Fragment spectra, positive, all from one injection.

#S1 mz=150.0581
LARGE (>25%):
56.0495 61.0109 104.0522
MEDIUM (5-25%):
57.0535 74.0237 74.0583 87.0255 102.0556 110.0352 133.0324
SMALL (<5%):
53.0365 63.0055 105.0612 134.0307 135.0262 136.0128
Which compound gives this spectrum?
Level 2: Methionine | C5H11NO2S | [M+H]+ | NC(CCSC)C(=O)O. (Carboxylic acids and derivatives). Elutes at 1.7 min.
Peak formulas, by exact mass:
56.0495 = C3H6N+
61.0109 = C2H5S+
74.0237 = C2H4NO2+
87.0255 = C4H7S+
102.0556 = C4H8NO2+
104.0522 = C4H10NS+
133.0324 = C5H9O2S+

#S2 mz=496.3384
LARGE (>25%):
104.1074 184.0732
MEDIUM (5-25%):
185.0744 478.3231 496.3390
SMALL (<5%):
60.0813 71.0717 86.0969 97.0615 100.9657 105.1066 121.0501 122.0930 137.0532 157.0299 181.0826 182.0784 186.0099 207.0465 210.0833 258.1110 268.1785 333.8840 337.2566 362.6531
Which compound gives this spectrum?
lysophosphatidylcholine; LPC 16:0; C24H50NO7P; [M+H]+. Elutes at 18.0 min.
Peak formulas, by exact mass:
60.0813 = C3H10N+
104.1074 = C5H14NO+
184.0732 = C5H15NO4P+
496.3390 = C24H51NO7P+ (precursor)

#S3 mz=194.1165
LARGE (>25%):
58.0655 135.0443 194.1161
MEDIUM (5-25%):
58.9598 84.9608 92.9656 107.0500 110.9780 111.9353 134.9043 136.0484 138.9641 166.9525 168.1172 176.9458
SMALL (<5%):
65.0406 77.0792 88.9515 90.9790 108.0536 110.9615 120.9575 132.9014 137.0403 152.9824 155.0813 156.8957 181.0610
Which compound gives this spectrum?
Likely formula C11H15NO2 ([M+H]+, ion C11H16NO2+). Estimated probability 0.90. Elutes at 24.2 min.
Peak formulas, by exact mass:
58.0655 = C3H8N+
107.0500 = C7H7O+
135.0443 = C8H7O2+
194.1161 = C11H16NO2+ (precursor)

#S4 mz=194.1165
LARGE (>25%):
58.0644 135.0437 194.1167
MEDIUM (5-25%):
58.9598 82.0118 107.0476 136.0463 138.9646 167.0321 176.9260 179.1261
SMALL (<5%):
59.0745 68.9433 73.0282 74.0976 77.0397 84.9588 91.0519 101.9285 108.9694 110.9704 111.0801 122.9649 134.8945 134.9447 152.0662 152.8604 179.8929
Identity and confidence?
Likely formula C11H15NO2 ([M+H]+, ion C11H16NO2+). Estimated probability 0.91. Elutes at 29.1 min.
Peak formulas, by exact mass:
58.0644 = C3H8N+
73.0282 = C3H5O2+
111.0801 = C7H11O+
135.0437 = C8H7O2+
194.1167 = C11H16NO2+ (precursor)

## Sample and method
Organism listed for the study: Homo sapiens
Mass spectrometer: 6545 Q-TOF LC/MS
Project: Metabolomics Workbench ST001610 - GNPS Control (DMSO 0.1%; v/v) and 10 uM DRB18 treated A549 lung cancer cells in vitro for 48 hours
